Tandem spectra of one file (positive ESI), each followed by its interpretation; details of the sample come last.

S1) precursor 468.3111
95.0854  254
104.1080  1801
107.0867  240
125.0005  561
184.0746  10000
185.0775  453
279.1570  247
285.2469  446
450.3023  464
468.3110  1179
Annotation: Ion formula C22H47NO7P+; adduct and structure open. Class: Glycerophospholipids. Retention 353 s.
Peak formulas, by exact mass: 468.3110: C22H47NO7P+ precursor; 450.3023: C22H45NO6P+ (loss of H2O); 184.0746: C5H15NO4P+; 125.0005: C2H6O4P+; 104.1080: C5H14NO+

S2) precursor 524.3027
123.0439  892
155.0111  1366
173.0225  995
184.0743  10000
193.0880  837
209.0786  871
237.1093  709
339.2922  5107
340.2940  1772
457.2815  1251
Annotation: Lipid LPS 18:1 (C24H46NO9P, [M+H]+); chains and positions are not fixed. Retention 393 s.
Peak formulas, by exact mass: 339.2922: C21H39O3+ (loss of C3H8NO6P); 193.0880: C11H13O3+; 184.0743: C5H15NO4P+; 173.0225: C3H10O6P+; 155.0111: C3H8O5P+

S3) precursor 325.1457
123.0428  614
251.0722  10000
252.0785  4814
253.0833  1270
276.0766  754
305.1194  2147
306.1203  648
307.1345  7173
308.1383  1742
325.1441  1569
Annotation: Ion C20H21O4+, likely [M+H]+ of C20H20O4; structure open. Retention 289 s.
Peak formulas, by exact mass: 325.1441: C20H21O4+ precursor; 307.1345: C20H19O3+ (loss of H2O); 251.0722: C16H11O3+ (loss of C4H10O)

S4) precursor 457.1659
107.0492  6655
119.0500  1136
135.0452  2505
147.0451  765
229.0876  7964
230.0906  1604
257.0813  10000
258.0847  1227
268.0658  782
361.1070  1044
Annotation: Ion formula C28H25O6+; adduct and structure open. Retention 235 s.
Peak formulas, by exact mass: 361.1070: C22H17O5+ (loss of C6H8O); 257.0813: C15H13O4+; 229.0876: C14H13O3+; 147.0451: C9H7O2+; 135.0452: C8H7O2+; 119.0500: C8H7O+; 107.0492: C7H7O+

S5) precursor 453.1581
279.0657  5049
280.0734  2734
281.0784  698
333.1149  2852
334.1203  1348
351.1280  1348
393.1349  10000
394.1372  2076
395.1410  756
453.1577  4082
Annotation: Ion formula C25H25O8+; adduct and structure open. Class: Flavonoids. Retention 310 s.
Peak formulas, by exact mass: 453.1577: C25H25O8+ precursor; 393.1349: C23H21O6+ (loss of C2H4O2); 351.1280: C21H19O5+ (loss of C4H6O3); 333.1149: C21H17O4+ (loss of C4H8O4); 279.0657: C17H11O4+ (loss of C8H14O4)

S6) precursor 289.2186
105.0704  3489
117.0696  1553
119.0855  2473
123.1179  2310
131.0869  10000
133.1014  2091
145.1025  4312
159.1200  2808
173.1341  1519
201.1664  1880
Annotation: Ion formula C19H29O2+; adduct and structure open. Retention 366 s.
Peak formulas, by exact mass: 201.1664: C15H21+ (loss of C4H8O2); 173.1341: C13H17+ (loss of C6H12O2); 145.1025: C11H13+ (loss of C8H16O2); 133.1014: C10H13+ (loss of C9H16O2); 131.0869: C10H11+ (loss of C9H18O2); 123.1179: C9H15+ (loss of C10H14O2); 119.0855: C9H11+ (loss of C10H18O2); 117.0696: C9H9+ (loss of C10H20O2); 105.0704: C8H9+ (loss of C11H20O2)

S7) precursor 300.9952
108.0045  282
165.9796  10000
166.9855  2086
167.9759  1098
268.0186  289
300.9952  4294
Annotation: Ion C14H9N2S3+, likely [M+H]+ of C14H8N2S3; structure open. Retention 405 s.
Possible structures for C14H8N2S3 [M+H]+ (probability): 2-(1,3-benzothiazol-2-ylsulfanyl)-1,3-benzothiazole, c1ccc2sc(Sc3nc4ccccc4s3)nc2c1: 0.35; 1-isothiocyanato-4-(4-isothiocyanatophenyl)sulfanylbenzene, S=C=Nc1ccc(Sc2ccc(N=C=S)cc2)cc1: 0.06; something else: 0.59
Peak formulas, by exact mass: 300.9952: C14H9N2S3+ precursor; 165.9796: C7H4NS2+ (loss of C7H5NS)

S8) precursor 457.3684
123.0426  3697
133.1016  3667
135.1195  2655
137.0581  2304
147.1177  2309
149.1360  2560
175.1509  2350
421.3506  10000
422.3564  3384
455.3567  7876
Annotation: Ion formula C30H49O3+; adduct and structure open. Retention 474 s.
Peak formulas, by exact mass: 421.3506: C30H45O+ (loss of 2 H2O); 175.1509: C13H19+; 147.1177: C11H15+; 135.1195: C10H15+; 133.1016: C10H13+

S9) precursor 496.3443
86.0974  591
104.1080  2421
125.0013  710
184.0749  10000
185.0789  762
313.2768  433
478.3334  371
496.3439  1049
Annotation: Ion formula C24H51NO7P+; adduct and structure open. Class: Glycerophospholipids. Retention 390 s.
Peak formulas, by exact mass: 496.3439: C24H51NO7P+ precursor; 313.2768: C19H37O3+ (loss of C5H14NO4P); 184.0749: C5H15NO4P+; 125.0013: C2H6O4P+; 104.1080: C5H14NO+; 86.0974: C5H12N+

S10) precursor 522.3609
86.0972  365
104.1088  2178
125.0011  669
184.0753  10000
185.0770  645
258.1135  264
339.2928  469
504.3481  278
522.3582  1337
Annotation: Ion formula C26H53NO7P+; adduct and structure open. Class: Glycerophospholipids. Retention 400 s.
Peak formulas, by exact mass: 522.3582: C26H53NO7P+ precursor; 339.2928: C21H39O3+ (loss of C5H14NO4P); 125.0011: C2H6O4P+; 104.1088: C5H14NO+

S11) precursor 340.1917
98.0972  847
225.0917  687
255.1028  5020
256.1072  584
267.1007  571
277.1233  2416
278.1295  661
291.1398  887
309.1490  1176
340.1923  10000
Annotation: Ion formula C21H26NO3+; adduct and structure open. Retention 245 s.
Peak formulas, by exact mass: 340.1923: C21H26NO3+ precursor; 309.1490: C20H21O3+ (loss of CH5N); 291.1398: C20H19O2+ (loss of CH7NO); 277.1233: C19H17O2+ (loss of C2H9NO); 267.1007: C17H15O3+ (loss of C4H11N); 255.1028: C16H15O3+ (loss of C5H11N); 225.0917: C15H13O2+ (loss of C6H13NO); 98.0972: C6H12N+

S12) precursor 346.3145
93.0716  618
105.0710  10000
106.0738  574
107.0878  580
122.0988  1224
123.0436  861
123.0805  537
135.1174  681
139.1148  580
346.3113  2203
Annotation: Ion C23H40NO+, likely [M+H]+ of C23H39NO; structure open. Class: Fatty Acyls. Retention 510 s.
Possible structures for C23H39NO [M+H]+ (probability): N-(2-phenylethyl)pentadecanamide, CCCCCCCCCCCCCCC(=O)NCCc1ccccc1: 0.05; something else: 0.95
Peak formulas, by exact mass: 346.3113: C23H40NO+ precursor; 135.1174: C10H15+; 123.0805: C8H11O+; 122.0988: C8H12N+; 107.0878: C8H11+; 105.0710: C8H9+; 93.0716: C7H9+

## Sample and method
Organism: Ceratotherium simum simum
Mass spectrometer: maXis
Preparation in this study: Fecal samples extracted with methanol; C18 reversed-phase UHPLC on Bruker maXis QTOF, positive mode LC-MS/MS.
Extract: methanol
Method: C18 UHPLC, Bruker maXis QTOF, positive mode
Material: feces
Project: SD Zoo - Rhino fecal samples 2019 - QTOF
